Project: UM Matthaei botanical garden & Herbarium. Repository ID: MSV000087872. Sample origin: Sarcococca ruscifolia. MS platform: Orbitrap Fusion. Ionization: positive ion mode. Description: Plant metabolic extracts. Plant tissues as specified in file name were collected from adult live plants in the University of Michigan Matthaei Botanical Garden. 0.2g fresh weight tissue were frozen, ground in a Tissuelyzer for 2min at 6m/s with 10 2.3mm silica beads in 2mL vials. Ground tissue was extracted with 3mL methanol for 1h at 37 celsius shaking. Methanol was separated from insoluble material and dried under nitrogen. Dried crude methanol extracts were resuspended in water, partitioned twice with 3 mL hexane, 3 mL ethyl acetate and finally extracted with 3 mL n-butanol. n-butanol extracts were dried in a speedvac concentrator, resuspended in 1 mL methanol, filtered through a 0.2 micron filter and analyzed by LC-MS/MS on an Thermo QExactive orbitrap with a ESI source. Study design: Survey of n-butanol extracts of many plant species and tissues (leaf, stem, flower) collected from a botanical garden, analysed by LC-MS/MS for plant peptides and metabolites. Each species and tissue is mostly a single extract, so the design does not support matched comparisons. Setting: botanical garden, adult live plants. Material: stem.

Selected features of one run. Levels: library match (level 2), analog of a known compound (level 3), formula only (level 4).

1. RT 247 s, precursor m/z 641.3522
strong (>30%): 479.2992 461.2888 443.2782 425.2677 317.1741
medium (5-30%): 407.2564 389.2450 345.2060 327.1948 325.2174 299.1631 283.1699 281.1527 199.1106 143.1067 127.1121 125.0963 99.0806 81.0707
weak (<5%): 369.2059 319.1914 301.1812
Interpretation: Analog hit: a known compound | CC(C)(CCC(O)C(C)(O)C1CCC2(O)C3=CC(=O)C4CC(O)C(O)CC4(C)C3CCC12C)OC1OC(CO)C(O)C(O)C1O | [M+H-H2O]+ | delta +15.9949 | +O. Ion formula C33H53O12+. The link is tentative.
Peak assignments: m/z 81.0707 C6H9+ | m/z 99.0806 C6H11O+ | m/z 125.0963 C8H13O+ | m/z 127.1121 C8H15O+ | m/z 143.1067 C8H15O2+ | m/z 281.1527 C19H21O2+ | m/z 283.1699 C19H23O2+ | m/z 299.1631 C19H23O3+ | m/z 317.1741 C19H25O4+ | m/z 345.2060 C21H29O4+ | m/z 443.2782 C27H39O5+ | m/z 461.2888 C27H41O6+ | m/z 479.2992 C27H43O7+

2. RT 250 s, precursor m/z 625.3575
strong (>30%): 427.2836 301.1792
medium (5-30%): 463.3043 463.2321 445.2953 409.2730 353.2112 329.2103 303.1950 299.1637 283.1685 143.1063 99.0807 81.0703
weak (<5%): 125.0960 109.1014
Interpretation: C33H54O12, [M+H-H2O]+, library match (level 2). SMILES CC(O)(C(O)CCC(C)(C)OC1OC(CO)C(O)C(O)C1O)C1CCC2(O)C3=CC(=O)C4CC(O)C(O)CC4(C)C3CCC12C No standard was run, so an isomer is possible. (Steroids and steroid derivatives).
Peak assignments: m/z 81.0703 C6H9+ | m/z 99.0807 C6H11O+ | m/z 125.0960 C8H13O+ | m/z 143.1063 C8H15O2+ | m/z 283.1685 C19H23O2+ | m/z 299.1637 C19H23O3+ | m/z 301.1792 C19H25O3+ | m/z 303.1950 C19H27O3+ | m/z 329.2103 C21H29O3+ | m/z 427.2836 C27H39O4+ | m/z 445.2953 C27H41O5+ | m/z 463.3043 C27H43O6+

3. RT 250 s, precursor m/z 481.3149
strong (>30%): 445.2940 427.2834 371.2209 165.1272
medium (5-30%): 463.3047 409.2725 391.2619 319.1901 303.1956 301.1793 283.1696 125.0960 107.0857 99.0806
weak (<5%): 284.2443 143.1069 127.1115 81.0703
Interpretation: Level 2: Ecdysterone | C27H44O7 | [M+H]+ | C(C)(O)(C(O)CCC(C)(C)O)C1CCC2(O)C3=CC(=O)C4CC(O)C(O)CC4(C)C3CCC12C The spectrum does not separate it from CC(C)(O)CCC(O)C(C)(O)C1CCC2(O)C3=C(CCC12C)C1(C)CC(O)C(O)CC1C(=O)C3. Belongs to Steroids and steroid derivatives.
Peak assignments: m/z 81.0703 C6H9+ | m/z 99.0806 C6H11O+ | m/z 107.0857 C8H11+ | m/z 125.0960 C8H13O+ | m/z 127.1115 C8H15O+ | m/z 143.1069 C8H15O2+ | m/z 165.1272 C11H17O+ | m/z 303.1956 C19H27O3+ | m/z 319.1901 C19H27O4+ | m/z 391.2619 C27H35O2+ (H10O5 lost) | m/z 409.2725 C27H37O3+ (H8O4 lost) | m/z 427.2834 C27H39O4+ (3 H2O lost) | m/z 445.2940 C27H41O5+ (2 H2O lost) | m/z 463.3047 C27H43O6+ (H2O lost)

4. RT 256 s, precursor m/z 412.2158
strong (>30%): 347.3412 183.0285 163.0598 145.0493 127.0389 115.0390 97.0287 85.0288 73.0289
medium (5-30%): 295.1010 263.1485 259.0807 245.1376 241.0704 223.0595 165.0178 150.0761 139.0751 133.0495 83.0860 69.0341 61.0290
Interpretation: Level 2: 3-Hexenylvicianoside | C17H30O10 | [M+NH4]+ | CCC=CCCOC1OC(COC2OCC(O)C(O)C2O)C(O)C(O)C1O Isomers are not excluded. Class: Lipids and lipid-like molecules / Fatty Acyls.
Peak assignments: m/z 61.0290 C2H5O2+ | m/z 69.0341 C4H5O+ | m/z 73.0289 C3H5O2+ | m/z 83.0860 C6H11+ | m/z 85.0288 C4H5O2+ | m/z 97.0287 C5H5O2+ | m/z 115.0390 C5H7O3+ | m/z 127.0389 C6H7O3+ | m/z 133.0495 C5H9O4+ | m/z 139.0751 C8H11O2+ | m/z 145.0493 C6H9O4+ | m/z 150.0761 C5H12NO4+ | m/z 163.0598 C6H11O5+ | m/z 223.0595 C11H11O5+ | m/z 245.1376 C12H21O5+ | m/z 263.1485 C12H23O6+

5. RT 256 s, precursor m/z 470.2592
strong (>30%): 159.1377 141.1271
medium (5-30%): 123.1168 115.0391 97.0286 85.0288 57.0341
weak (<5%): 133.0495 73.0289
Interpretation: Likely formula C20H36O11 ([M+NH4]+, ion C20H40NO11+). Likely class: Fatty Acyls.
Peak assignments: m/z 57.0341 C3H5O+ | m/z 73.0289 C3H5O2+ | m/z 85.0288 C4H5O2+ | m/z 97.0286 C5H5O2+ | m/z 115.0391 C5H7O3+ | m/z 123.1168 C9H15+ | m/z 133.0495 C5H9O4+ | m/z 141.1271 C9H17O+ | m/z 159.1377 C9H19O2+

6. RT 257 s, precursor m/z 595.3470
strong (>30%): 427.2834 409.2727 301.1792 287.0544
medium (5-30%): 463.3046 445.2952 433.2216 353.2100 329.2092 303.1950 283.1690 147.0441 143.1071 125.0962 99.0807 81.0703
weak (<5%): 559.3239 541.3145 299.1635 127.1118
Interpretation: Composition C32H51O10+; not identified further. Likely class: Steroids and steroid derivatives.
Peak assignments: m/z 81.0703 C6H9+ | m/z 99.0807 C6H11O+ | m/z 125.0962 C8H13O+ | m/z 127.1118 C8H15O+ | m/z 143.1071 C8H15O2+ | m/z 147.0441 C9H7O2+ | m/z 283.1690 C19H23O2+ | m/z 287.0544 C15H11O6+ | m/z 299.1635 C19H23O3+ | m/z 301.1792 C19H25O3+ | m/z 303.1950 C19H27O3+ | m/z 427.2834 C27H39O4+ | m/z 433.2216 C24H33O7+ | m/z 445.2952 C27H41O5+ | m/z 463.3046 C27H43O6+ | m/z 541.3145 C32H45O7+ (3 H2O lost)

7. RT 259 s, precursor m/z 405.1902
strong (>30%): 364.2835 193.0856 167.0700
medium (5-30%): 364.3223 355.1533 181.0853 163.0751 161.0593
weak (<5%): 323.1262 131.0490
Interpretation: Composition C22H29O7+; not identified further.
Peak assignments: m/z 131.0490 C9H7O+ | m/z 161.0593 C10H9O2+ | m/z 163.0751 C10H11O2+ | m/z 167.0700 C9H11O3+ | m/z 181.0853 C10H13O3+ | m/z 193.0856 C11H13O3+ | m/z 355.1533 C21H23O5+ (CH6O2 lost)

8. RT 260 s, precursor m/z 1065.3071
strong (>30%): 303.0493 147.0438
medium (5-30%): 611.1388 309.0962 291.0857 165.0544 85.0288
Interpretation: Likely formula C48H56O27 ([M+H]+, ion C48H57O27+). Likely class: Flavonoids.
Peak assignments: m/z 85.0288 C4H5O2+ | m/z 147.0438 C9H7O2+ | m/z 165.0544 C9H9O3+ | m/z 291.0857 C15H15O6+ | m/z 303.0493 C15H11O7+ | m/z 309.0962 C15H17O7+ | m/z 611.1388 C30H27O14+

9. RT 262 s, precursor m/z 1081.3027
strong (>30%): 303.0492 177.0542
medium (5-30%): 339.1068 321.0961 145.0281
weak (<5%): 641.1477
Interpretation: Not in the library, but it fragments like Camelliquercetiside A (CC1OC(OCC2OC(Oc3c(-c4ccc(O)c(O)c4)oc4cc(O)cc(O)c4c3=O)C(OC(=O)C=Cc3ccc(O)cc3)C(OC3OCC(O)C(O)C3O)C2O)C(O)C(OC2OC(CO)C(O)C(O)C2O)C1O) offset by +30.0106 = +CH2O. That gives C48H56O28 ([M+H]+). The formula is firmer than the structure.
Peak assignments: m/z 177.0542 C10H9O3+ | m/z 303.0492 C15H11O7+ | m/z 321.0961 C16H17O7+ | m/z 339.1068 C16H19O8+

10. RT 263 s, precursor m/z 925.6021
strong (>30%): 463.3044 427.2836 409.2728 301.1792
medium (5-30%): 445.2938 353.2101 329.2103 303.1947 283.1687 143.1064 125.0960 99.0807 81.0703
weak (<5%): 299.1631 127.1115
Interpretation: Composition C54H85O12+; not identified further. Likely class: Steroids and steroid derivatives.
Peak assignments: m/z 81.0703 C6H9+ | m/z 99.0807 C6H11O+ | m/z 125.0960 C8H13O+ | m/z 127.1115 C8H15O+ | m/z 143.1064 C8H15O2+ | m/z 283.1687 C19H23O2+ | m/z 299.1631 C19H23O3+ | m/z 301.1792 C19H25O3+ | m/z 303.1947 C19H27O3+ | m/z 329.2103 C21H29O3+ | m/z 353.2101 C23H29O3+ | m/z 409.2728 C27H37O3+ | m/z 427.2836 C27H39O4+ | m/z 445.2938 C27H41O5+ | m/z 463.3044 C27H43O6+
Chance of each structure for C27H42O6 [2M+H]+: 0.19 CC(C)(O)CCC(O)C(C)(O)C1CCC2C3=CC(=O)C4CC(O)C(O)CC4(C)C3=CCC21C | 0.09 shidasterone, CC1(C)CCC(C(C)(O)C2CCC3(O)C4=CC(=O)C5CC(O)C(O)CC5(C)C4CCC23C)O1 | 0.07 CC(C)(O)CCC(O)C(C)(O)C1CCC2(O)C3=CC(=O)C4CC=C(O)CC4(C)C3CCC12C | 0.65 none of these

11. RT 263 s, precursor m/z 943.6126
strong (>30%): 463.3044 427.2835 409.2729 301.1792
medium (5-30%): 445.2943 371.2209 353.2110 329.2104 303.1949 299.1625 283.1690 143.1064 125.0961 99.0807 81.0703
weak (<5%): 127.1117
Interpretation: Composition C54H87O13+; not identified further. This ion alone may not settle the call.
Peak assignments: m/z 81.0703 C6H9+ | m/z 99.0807 C6H11O+ | m/z 125.0961 C8H13O+ | m/z 127.1117 C8H15O+ | m/z 143.1064 C8H15O2+ | m/z 283.1690 C19H23O2+ | m/z 301.1792 C19H25O3+ | m/z 303.1949 C19H27O3+ | m/z 329.2104 C21H29O3+ | m/z 353.2110 C23H29O3+ | m/z 371.2209 C23H31O4+ | m/z 409.2729 C27H37O3+ | m/z 427.2835 C27H39O4+ | m/z 445.2943 C27H41O5+ | m/z 463.3044 C27H43O6+

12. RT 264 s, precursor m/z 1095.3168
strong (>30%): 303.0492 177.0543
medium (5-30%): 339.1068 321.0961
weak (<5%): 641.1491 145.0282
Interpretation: Likely formula C49H58O28 ([M+H]+, ion C49H59O28+). Likely class: Flavonoids.
Peak assignments: m/z 145.0282 C9H5O2+ | m/z 177.0543 C10H9O3+ | m/z 303.0492 C15H11O7+ | m/z 321.0961 C16H17O7+ | m/z 339.1068 C16H19O8+ | m/z 641.1491 C31H29O15+

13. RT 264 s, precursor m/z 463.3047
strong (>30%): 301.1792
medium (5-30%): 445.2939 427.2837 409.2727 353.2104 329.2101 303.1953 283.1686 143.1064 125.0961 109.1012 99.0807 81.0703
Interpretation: Composition C27H43O6+; not identified further.
Peak assignments: m/z 81.0703 C6H9+ | m/z 99.0807 C6H11O+ | m/z 109.1012 C8H13+ | m/z 125.0961 C8H13O+ | m/z 143.1064 C8H15O2+ | m/z 301.1792 C19H25O3+ | m/z 303.1953 C19H27O3+ | m/z 329.2101 C21H29O3+ | m/z 409.2727 C27H37O3+ (3 H2O lost) | m/z 427.2837 C27H39O4+ (2 H2O lost) | m/z 445.2939 C27H41O5+ (H2O lost)

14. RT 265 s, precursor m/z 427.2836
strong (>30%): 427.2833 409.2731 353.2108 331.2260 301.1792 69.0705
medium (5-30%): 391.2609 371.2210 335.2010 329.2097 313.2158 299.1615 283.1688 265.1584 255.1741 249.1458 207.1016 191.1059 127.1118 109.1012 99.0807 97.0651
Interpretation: Composition C27H39O4+; not identified further. Likely class: Steroids and steroid derivatives. Possibly formed in the source.
Peak assignments: m/z 69.0705 C5H9+ | m/z 97.0651 C6H9O+ | m/z 99.0807 C6H11O+ | m/z 109.1012 C8H13+ | m/z 127.1118 C8H15O+ | m/z 191.1059 C12H15O2+ | m/z 207.1016 C12H15O3+ | m/z 255.1741 C18H23O+ | m/z 265.1584 C19H21O+ | m/z 283.1688 C19H23O2+ | m/z 301.1792 C19H25O3+ | m/z 313.2158 C21H29O2+ | m/z 331.2260 C21H31O3+ (C6H8O lost) | m/z 353.2108 C23H29O3+ (C4H10O lost) | m/z 371.2210 C23H31O4+ (C4H8 lost) | m/z 409.2731 C27H37O3+ (H2O lost) | m/z 427.2833 C27H39O4+ precursor

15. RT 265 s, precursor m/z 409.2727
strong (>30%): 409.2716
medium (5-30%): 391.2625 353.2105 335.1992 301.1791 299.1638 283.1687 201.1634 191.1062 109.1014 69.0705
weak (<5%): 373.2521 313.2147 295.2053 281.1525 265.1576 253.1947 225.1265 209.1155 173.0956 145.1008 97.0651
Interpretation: Composition C27H37O3+; not identified further.
Peak assignments: m/z 69.0705 C5H9+ | m/z 97.0651 C6H9O+ | m/z 109.1014 C8H13+ | m/z 145.1008 C11H13+ | m/z 173.0956 C12H13O+ | m/z 191.1062 C12H15O2+ | m/z 201.1634 C15H21+ | m/z 225.1265 C16H17O+ | m/z 253.1947 C19H25+ | m/z 265.1576 C19H21O+ | m/z 281.1525 C19H21O2+ | m/z 283.1687 C19H23O2+ | m/z 295.2053 C21H27O+ | m/z 299.1638 C19H23O3+ | m/z 301.1791 C19H25O3+ | m/z 353.2105 C23H29O3+ (C4H8 lost) | m/z 373.2521 C27H33O+ (2 H2O lost) | m/z 391.2625 C27H35O2+ (H2O lost) | m/z 409.2716 C27H37O3+ precursor

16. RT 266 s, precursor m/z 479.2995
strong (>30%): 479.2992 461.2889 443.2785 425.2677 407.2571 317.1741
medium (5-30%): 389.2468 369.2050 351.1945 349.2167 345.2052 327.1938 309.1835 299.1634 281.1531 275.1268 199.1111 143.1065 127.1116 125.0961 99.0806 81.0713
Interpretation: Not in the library, but it fragments like Ecdysterone (CC(C)(O)CCC(O)C(C)(O)C1CCC2(O)C3=C(CCC12C)C1(C)CC(O)C(O)CC1C(=O)C3) offset by -2.0157 = -H2. Ion C27H43O7+, neutral C27H42O7. The link is tentative.
Peak assignments: m/z 99.0806 C6H11O+ | m/z 125.0961 C8H13O+ | m/z 127.1116 C8H15O+ | m/z 143.1065 C8H15O2+ | m/z 317.1741 C19H25O4+ | m/z 345.2052 C21H29O4+ | m/z 389.2468 C27H33O2+ (H10O5 lost) | m/z 407.2571 C27H35O3+ (H8O4 lost) | m/z 425.2677 C27H37O4+ (3 H2O lost) | m/z 443.2785 C27H39O5+ (2 H2O lost) | m/z 461.2889 C27H41O6+ (H2O lost) | m/z 479.2992 C27H43O7+ precursor

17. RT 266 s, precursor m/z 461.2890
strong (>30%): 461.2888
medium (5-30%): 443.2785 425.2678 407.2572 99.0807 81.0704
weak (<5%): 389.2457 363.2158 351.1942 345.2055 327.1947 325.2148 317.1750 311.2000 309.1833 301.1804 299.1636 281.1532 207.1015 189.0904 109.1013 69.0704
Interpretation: Composition C27H41O6+; not identified further.
Peak assignments: m/z 69.0704 C5H9+ | m/z 81.0704 C6H9+ | m/z 99.0807 C6H11O+ | m/z 109.1013 C8H13+ | m/z 189.0904 C12H13O2+ | m/z 207.1015 C12H15O3+ | m/z 299.1636 C19H23O3+ | m/z 301.1804 C19H25O3+ | m/z 311.2000 C21H27O2+ | m/z 317.1750 C19H25O4+ | m/z 327.1947 C21H27O3+ | m/z 345.2055 C21H29O4+ | m/z 363.2158 C21H31O5+ (C6H10O lost) | m/z 407.2572 C27H35O3+ (3 H2O lost) | m/z 425.2678 C27H37O4+ (2 H2O lost) | m/z 443.2785 C27H39O5+ (H2O lost) | m/z 461.2888 C27H41O6+ precursor
Chance of each structure: 0.05 CC1(C)CCC(C(C)(O)C2CCC3(O)C4=CC(=O)C5CC(=O)C(O)CC5(C)C4CCC23C)O1 as [M+H]+ (in silico) | 0.04 CC(C)=CCC(O)C(C)(O)C1CCC2(O)C3=CC(=O)C4CC(O)C(O)CC4(C)C3=CCC12C as [M+H]+ | 0.03 C=C(C)CCC(O)C(C)(O)C1CCC2(O)C3=CC(=O)C4CC(O)C(O)CC4(C)C3C(O)CC12C as [M+H-H2O]+ | 0.88 none of these

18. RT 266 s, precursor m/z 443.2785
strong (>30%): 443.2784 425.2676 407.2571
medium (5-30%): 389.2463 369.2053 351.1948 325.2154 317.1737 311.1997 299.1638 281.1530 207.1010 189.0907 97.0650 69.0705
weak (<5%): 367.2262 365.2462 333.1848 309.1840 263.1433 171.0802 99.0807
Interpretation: Composition C27H39O5+; not identified further. Possibly formed in the source.
Peak assignments: m/z 69.0705 C5H9+ | m/z 97.0650 C6H9O+ | m/z 99.0807 C6H11O+ | m/z 171.0802 C12H11O+ | m/z 189.0907 C12H13O2+ | m/z 207.1010 C12H15O3+ | m/z 281.1530 C19H21O2+ | m/z 299.1638 C19H23O3+ | m/z 309.1840 C21H25O2+ | m/z 311.1997 C21H27O2+ | m/z 317.1737 C19H25O4+ | m/z 325.2154 C22H29O2+ | m/z 365.2462 C25H33O2+ (C2H6O3 lost) | m/z 367.2262 C24H31O3+ (C3H8O2 lost) | m/z 369.2053 C23H29O4+ (C4H10O lost) | m/z 389.2463 C27H33O2+ (3 H2O lost) | m/z 407.2571 C27H35O3+ (2 H2O lost) | m/z 425.2676 C27H37O4+ (H2O lost) | m/z 443.2784 C27H39O5+ precursor

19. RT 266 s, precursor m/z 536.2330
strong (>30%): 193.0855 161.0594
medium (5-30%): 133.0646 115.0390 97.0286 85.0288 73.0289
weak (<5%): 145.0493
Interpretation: Likely formula C23H34O13 ([M+NH4]+, ion C23H38NO13+).
Peak assignments: m/z 73.0289 C3H5O2+ | m/z 85.0288 C4H5O2+ | m/z 97.0286 C5H5O2+ | m/z 115.0390 C5H7O3+ | m/z 133.0646 C9H9O+ | m/z 145.0493 C6H9O4+ | m/z 161.0594 C10H9O2+ | m/z 193.0855 C11H13O3+
Chance of each structure for C23H34O13 [M+NH4]+: 0.05 COc1cc(C=CCO)cc(OC)c1OC1OC(COC2OC(C)C(O)C(O)C2O)C(O)C(O)C1O | 0.05 COc1cc(C=CCOC2OC(CO)C(O)C(O)C2O)cc(OC)c1OC1OC(C)C(O)C(O)C1O (in silico) | 0.03 COc1cc(C=CCOC2OC(C)C(O)C(O)C2O)cc(OC)c1OC1OC(CO)C(O)C(O)C1O (in silico) | 0.87 none of these

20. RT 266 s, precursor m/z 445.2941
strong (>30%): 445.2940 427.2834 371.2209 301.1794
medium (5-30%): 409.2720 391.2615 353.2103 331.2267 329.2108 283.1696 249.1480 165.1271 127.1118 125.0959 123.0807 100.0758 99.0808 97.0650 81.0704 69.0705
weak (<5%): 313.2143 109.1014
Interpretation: Composition C27H41O5+; not identified further. Likely class: Steroids and steroid derivatives.
Peak assignments: m/z 69.0705 C5H9+ | m/z 81.0704 C6H9+ | m/z 97.0650 C6H9O+ | m/z 99.0808 C6H11O+ | m/z 109.1014 C8H13+ | m/z 123.0807 C8H11O+ | m/z 125.0959 C8H13O+ | m/z 127.1118 C8H15O+ | m/z 165.1271 C11H17O+ | m/z 249.1480 C15H21O3+ | m/z 283.1696 C19H23O2+ | m/z 301.1794 C19H25O3+ | m/z 329.2108 C21H29O3+ | m/z 331.2267 C21H31O3+ | m/z 371.2209 C23H31O4+ (C4H10O lost) | m/z 427.2834 C27H39O4+ (H2O lost) | m/z 445.2940 C27H41O5+ precursor

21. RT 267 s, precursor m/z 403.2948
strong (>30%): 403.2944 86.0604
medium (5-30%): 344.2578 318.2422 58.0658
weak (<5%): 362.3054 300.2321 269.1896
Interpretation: Tentative composition C24H39N2O3+. Likely class: Steroids and steroid derivatives.
Peak assignments: m/z 58.0658 C3H8N+ | m/z 86.0604 C4H8NO+ | m/z 269.1896 C19H25O+ | m/z 300.2321 C20H30NO+ | m/z 318.2422 C20H32NO2+ (C4H7NO lost) | m/z 344.2578 C22H34NO2+ (C2H5NO lost) | m/z 403.2944 C24H39N2O3+ precursor

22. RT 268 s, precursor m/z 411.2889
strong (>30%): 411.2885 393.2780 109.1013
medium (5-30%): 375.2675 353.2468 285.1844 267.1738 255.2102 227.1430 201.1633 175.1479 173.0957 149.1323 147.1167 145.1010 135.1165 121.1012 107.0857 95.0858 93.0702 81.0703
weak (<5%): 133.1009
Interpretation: Composition C27H39O3+; not identified further.
Peak assignments: m/z 81.0703 C6H9+ | m/z 93.0702 C7H9+ | m/z 95.0858 C7H11+ | m/z 107.0857 C8H11+ | m/z 109.1013 C8H13+ | m/z 121.1012 C9H13+ | m/z 133.1009 C10H13+ | m/z 135.1165 C10H15+ | m/z 145.1010 C11H13+ | m/z 147.1167 C11H15+ | m/z 149.1323 C11H17+ | m/z 173.0957 C12H13O+ | m/z 175.1479 C13H19+ | m/z 201.1633 C15H21+ | m/z 227.1430 C16H19O+ | m/z 255.2102 C19H27+ | m/z 267.1738 C19H23O+ | m/z 285.1844 C19H25O2+ | m/z 353.2468 C24H33O2+ (C3H6O lost) | m/z 375.2675 C27H35O+ (2 H2O lost) | m/z 393.2780 C27H37O2+ (H2O lost) | m/z 411.2885 C27H39O3+ precursor

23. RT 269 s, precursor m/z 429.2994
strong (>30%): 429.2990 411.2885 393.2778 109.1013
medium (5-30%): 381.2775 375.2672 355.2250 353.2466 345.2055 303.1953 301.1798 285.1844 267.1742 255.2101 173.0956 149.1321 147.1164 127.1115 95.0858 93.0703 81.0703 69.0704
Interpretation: Composition C27H41O4+; not identified further. Likely class: Steroids and steroid derivatives.
Peak assignments: m/z 69.0704 C5H9+ | m/z 81.0703 C6H9+ | m/z 93.0703 C7H9+ | m/z 95.0858 C7H11+ | m/z 109.1013 C8H13+ | m/z 127.1115 C8H15O+ | m/z 147.1164 C11H15+ | m/z 149.1321 C11H17+ | m/z 173.0956 C12H13O+ | m/z 255.2101 C19H27+ | m/z 267.1742 C19H23O+ | m/z 285.1844 C19H25O2+ | m/z 301.1798 C19H25O3+ | m/z 303.1953 C19H27O3+ | m/z 345.2055 C21H29O4+ (C6H12 lost) | m/z 353.2466 C24H33O2+ (C3H8O2 lost) | m/z 375.2672 C27H35O+ (3 H2O lost) | m/z 393.2778 C27H37O2+ (2 H2O lost) | m/z 411.2885 C27H39O3+ (H2O lost) | m/z 429.2990 C27H41O4+ precursor

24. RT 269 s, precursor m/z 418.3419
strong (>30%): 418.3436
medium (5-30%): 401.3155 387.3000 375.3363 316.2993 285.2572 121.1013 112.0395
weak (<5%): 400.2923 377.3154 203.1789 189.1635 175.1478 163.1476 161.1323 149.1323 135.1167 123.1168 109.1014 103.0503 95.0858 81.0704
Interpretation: Composition C25H44N3O2+; not identified further. Likely class: Steroids and steroid derivatives.
Peak assignments: m/z 81.0704 C6H9+ | m/z 95.0858 C7H11+ | m/z 103.0503 C3H7N2O2+ | m/z 109.1014 C8H13+ | m/z 112.0395 C5H6NO2+ | m/z 121.1013 C9H13+ | m/z 123.1168 C9H15+ | m/z 135.1167 C10H15+ | m/z 149.1323 C11H17+ | m/z 161.1323 C12H17+ | m/z 163.1476 C12H19+ | m/z 175.1478 C13H19+ | m/z 189.1635 C14H21+ | m/z 203.1789 C15H23+ | m/z 285.2572 C21H33+ | m/z 316.2993 C22H38N+ | m/z 375.3363 C24H43N2O+ (HNCO lost) | m/z 377.3154 C23H41N2O2+ (C2H3N lost) | m/z 387.3000 C24H39N2O2+ (CH5N lost) | m/z 401.3155 C25H41N2O2+ (NH3 lost) | m/z 418.3436 C25H44N3O2+ precursor

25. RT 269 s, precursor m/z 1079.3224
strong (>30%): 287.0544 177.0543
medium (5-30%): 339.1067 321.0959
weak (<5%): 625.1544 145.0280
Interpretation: Likely formula C49H58O27 ([M+H]+, ion C49H59O27+). Likely class: Flavonoids.
Peak assignments: m/z 145.0280 C9H5O2+ | m/z 177.0543 C10H9O3+ | m/z 287.0544 C15H11O6+ | m/z 321.0959 C16H17O7+ | m/z 339.1067 C16H19O8+ | m/z 625.1544 C31H29O14+
Chance of each structure for C49H58O27 [M+H]+: 0.10 COc1cc(C=CC(=O)OCC2OC(Oc3cc(O)c4c(=O)c(OC5OC(COC6OC(C)C(O)C(O)C6O)C(O)C(O)C5OC5OC(C)C(O)C(O)C5O)c(-c5ccc(O)cc5)oc4c3)C(O)C(O)C2O)ccc1O (in silico) | 0.04 COc1cc(C=CC(=O)OCC2OC(OC3C(Oc4c(-c5ccc(O)cc5)oc5cc(OC6OC(C)C(O)C(O)C6O)cc(O)c5c4=O)OC(COC4OC(C)C(O)C(O)C4O)C(O)C3O)C(O)C(O)C2O)ccc1O (in silico) | 0.03 COc1cc(C=CC(=O)OCC2OC(Oc3cc(O)c4c(=O)c(OC5OC(COC6OC(C)C(O)C(O)C6O)C(O)C(O)C5O)c(-c5ccc(O)cc5)oc4c3)C(OC3OC(C)C(O)C(O)C3O)C(O)C2O)ccc1O (in silico) | 0.83 none of these
